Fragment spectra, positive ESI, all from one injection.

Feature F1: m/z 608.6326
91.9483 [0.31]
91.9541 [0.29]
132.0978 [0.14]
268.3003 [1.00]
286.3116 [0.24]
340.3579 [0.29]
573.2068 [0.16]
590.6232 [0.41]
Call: Ion C40H82NO2+, likely [M+H]+ of C40H81NO2; structure open. Confidence 0.95. RT = 17.9 min Collision energy 27.5.
Peak assignments: 590.6232 C40H80NO+ (H2O lost); 340.3579 C22H46NO+; 286.3116 C18H40NO+; 268.3003 C18H38N+
Possible structures for C40H81NO2 [M+H]+ (probability): N-[(2S,3R)-3-hydroxyoctadecan-2-yl]docosanamide, CCCCCCCCCCCCCCCCCCCCCC(=O)NC(C)C(O)CCCCCCCCCCCCCCC (30%); CCCCCCCCCCCCCCCCCCCCCC(=O)NC(CO)CCCCCCCCCCCCCCCC (in silico) (5%); something else (65%)

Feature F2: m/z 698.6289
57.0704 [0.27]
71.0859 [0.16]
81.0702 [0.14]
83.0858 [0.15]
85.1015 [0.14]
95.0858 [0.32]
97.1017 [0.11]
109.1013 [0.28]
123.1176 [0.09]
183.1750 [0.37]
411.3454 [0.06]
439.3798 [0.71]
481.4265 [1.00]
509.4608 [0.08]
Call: Level 3: TG 39:0 | C42H80O6 | [M+NH4]+. RT = 18.0 min Collision energy 27.5.
Peak assignments: 509.4608 C32H61O4+; 481.4265 C30H57O4+; 439.3798 C27H51O4+; 411.3454 C25H47O4+; 183.1750 C12H23O+; 123.1176 C9H15+; 109.1013 C8H13+; 97.1017 C7H13+; 95.0858 C7H11+; 85.1015 C6H13+; 83.0858 C6H11+; 81.0702 C6H9+; 71.0859 C5H11+; 57.0704 C4H9+

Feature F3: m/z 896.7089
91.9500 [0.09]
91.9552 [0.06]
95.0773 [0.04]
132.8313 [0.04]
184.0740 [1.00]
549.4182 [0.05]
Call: PC 44:3, C52H98NO8P, [M+H]+; phosphatidylcholine by its class-specific fragments. RT = 18.0 min Collision energy 27.5.
Peak assignments: 184.0740 C5H15NO4P+

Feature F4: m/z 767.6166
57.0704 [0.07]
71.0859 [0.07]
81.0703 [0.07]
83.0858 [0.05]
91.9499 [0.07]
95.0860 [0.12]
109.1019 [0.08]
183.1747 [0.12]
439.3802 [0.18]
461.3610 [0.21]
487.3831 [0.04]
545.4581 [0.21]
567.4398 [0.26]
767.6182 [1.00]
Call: Ion C47H84NaO6+, likely [M+Na]+ of C47H84O6; structure open. Confidence 0.94. RT = 18.1 min Collision energy 27.5.
Peak assignments: 767.6182 C47H84NaO6+ (precursor); 567.4398 C35H60NaO4+; 487.3831 C31H51O4+; 183.1747 C12H23O+; 109.1019 C8H13+; 95.0860 C7H11+; 83.0858 C6H11+; 81.0703 C6H9+; 71.0859 C5H11+; 57.0704 C4H9+

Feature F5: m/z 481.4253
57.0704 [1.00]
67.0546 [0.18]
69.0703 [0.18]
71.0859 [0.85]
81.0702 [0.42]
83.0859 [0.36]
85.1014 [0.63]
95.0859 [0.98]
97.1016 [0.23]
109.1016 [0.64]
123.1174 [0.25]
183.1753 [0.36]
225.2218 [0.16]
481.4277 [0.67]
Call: Ion formula probably C30H57O4+. RT = 18.2 min Collision energy 27.5.
Peak assignments: 481.4277 C30H57O4+ (precursor); 225.2218 C15H29O+; 183.1753 C12H23O+; 123.1174 C9H15+; 109.1016 C8H13+; 97.1016 C7H13+; 95.0859 C7H11+; 85.1014 C6H13+; 83.0859 C6H11+; 81.0702 C6H9+; 71.0859 C5H11+; 69.0703 C5H9+; 67.0546 C5H7+; 57.0704 C4H9+

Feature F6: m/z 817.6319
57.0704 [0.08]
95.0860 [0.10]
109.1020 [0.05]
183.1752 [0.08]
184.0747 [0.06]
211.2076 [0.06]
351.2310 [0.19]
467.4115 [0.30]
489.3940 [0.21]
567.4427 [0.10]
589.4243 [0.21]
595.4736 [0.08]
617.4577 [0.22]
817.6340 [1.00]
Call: Ion C51H86NaO6+, likely [M+Na]+ of C51H86O6; structure open. Confidence 0.95. RT = 18.2 min Collision energy 27.5.
Peak assignments: 817.6340 C51H86NaO6+ (precursor); 617.4577 C39H62NaO4+; 589.4243 C37H58NaO4+; 211.2076 C14H27O+; 183.1752 C12H23O+; 109.1020 C8H13+; 95.0860 C7H11+; 57.0704 C4H9+

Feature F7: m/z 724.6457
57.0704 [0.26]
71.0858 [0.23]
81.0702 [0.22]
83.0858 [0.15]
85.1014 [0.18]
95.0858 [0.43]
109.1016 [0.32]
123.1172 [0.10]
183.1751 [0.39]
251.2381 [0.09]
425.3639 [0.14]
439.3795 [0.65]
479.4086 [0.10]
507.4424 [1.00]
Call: [M+NH4]+ of TG 41:1, C44H82O6 (rule-based lipid annotation). RT = 18.2 min Collision energy 27.5.
Peak assignments: 507.4424 C32H59O4+; 479.4086 C30H55O4+; 439.3795 C27H51O4+; 425.3639 C26H49O4+; 251.2381 C17H31O+; 183.1751 C12H23O+; 123.1172 C9H15+; 109.1016 C8H13+; 95.0858 C7H11+; 85.1014 C6H13+; 83.0858 C6H11+; 81.0702 C6H9+; 71.0858 C5H11+; 57.0704 C4H9+

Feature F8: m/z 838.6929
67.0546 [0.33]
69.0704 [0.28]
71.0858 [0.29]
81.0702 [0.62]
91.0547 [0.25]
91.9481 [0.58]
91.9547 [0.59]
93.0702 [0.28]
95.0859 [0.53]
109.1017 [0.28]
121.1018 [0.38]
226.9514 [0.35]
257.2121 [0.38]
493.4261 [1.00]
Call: Ion C53H92NO6+, likely [M+NH4]+ of C53H88O6; structure open. Confidence 0.91. RT = 18.2 min Collision energy 27.5.
Peak assignments: 493.4261 C31H57O4+; 257.2121 C15H29O3+; 121.1018 C9H13+; 109.1017 C8H13+; 95.0859 C7H11+; 93.0702 C7H9+; 91.0547 C7H7+; 81.0702 C6H9+; 71.0858 C5H11+; 69.0704 C5H9+; 67.0546 C5H7+

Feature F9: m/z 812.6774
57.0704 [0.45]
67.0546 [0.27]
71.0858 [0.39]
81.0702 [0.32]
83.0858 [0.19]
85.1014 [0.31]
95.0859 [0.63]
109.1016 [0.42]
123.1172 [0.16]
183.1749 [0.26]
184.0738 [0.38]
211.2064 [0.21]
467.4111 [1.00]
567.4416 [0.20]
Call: [M+NH4]+ of TG 48:6, C51H86O6 (rule-based lipid annotation). Sum composition; the individual chains are not resolved. RT = 18.2 min Collision energy 27.5.
Peak assignments: 567.4416 C37H59O4+; 467.4111 C29H55O4+; 211.2064 C14H27O+; 183.1749 C12H23O+; 123.1172 C9H15+; 109.1016 C8H13+; 95.0859 C7H11+; 85.1014 C6H13+; 83.0858 C6H11+; 81.0702 C6H9+; 71.0858 C5H11+; 67.0546 C5H7+; 57.0704 C4H9+

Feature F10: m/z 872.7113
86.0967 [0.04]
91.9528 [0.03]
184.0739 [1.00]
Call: Ion C50H99NO8P+, likely [M+H]+ of C50H98NO8P; structure open. Confidence 1.00. RT = 18.3 min Collision energy 27.5.
Peak assignments: 184.0739 C5H15NO4P+; 86.0967 C5H12N+

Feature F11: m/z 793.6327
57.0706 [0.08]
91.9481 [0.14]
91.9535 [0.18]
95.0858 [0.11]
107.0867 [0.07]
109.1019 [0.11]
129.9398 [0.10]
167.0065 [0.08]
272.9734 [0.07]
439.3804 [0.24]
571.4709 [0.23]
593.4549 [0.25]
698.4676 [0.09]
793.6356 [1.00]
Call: Ion formula probably C49H86NaO6+. RT = 18.3 min Collision energy 27.5.
Peak assignments: 793.6356 C49H86NaO6+ (precursor); 593.4549 C37H62NaO4+; 109.1019 C8H13+; 107.0867 C8H11+; 95.0858 C7H11+; 57.0706 C4H9+

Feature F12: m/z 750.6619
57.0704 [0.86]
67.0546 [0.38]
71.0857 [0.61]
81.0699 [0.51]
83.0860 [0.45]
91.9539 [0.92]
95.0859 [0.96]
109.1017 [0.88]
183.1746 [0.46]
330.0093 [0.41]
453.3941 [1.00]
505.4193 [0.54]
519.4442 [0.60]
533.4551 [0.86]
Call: triacylglycerol; TG 43:2; C46H84O6; [M+NH4]+. RT = 18.3 min Collision energy 27.5.
Peak assignments: 533.4551 C34H61O4+; 519.4442 C33H59O4+; 453.3941 C28H53O4+; 183.1746 C12H23O+; 109.1017 C8H13+; 95.0859 C7H11+; 83.0860 C6H11+; 81.0699 C6H9+; 71.0857 C5H11+; 67.0546 C5H7+; 57.0704 C4H9+

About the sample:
Source: Mus musculus
MS platform: Thermo Q Exactive Orbitrap
Run details: medium: linoleic acid-enriched diet; material: blood plasma; treatment: vehicle; diet: LA; chromatography: Reversed phase; Thermo Acclaim C30 (150 x 2.1mm,3um); sample source: Plasma
Title: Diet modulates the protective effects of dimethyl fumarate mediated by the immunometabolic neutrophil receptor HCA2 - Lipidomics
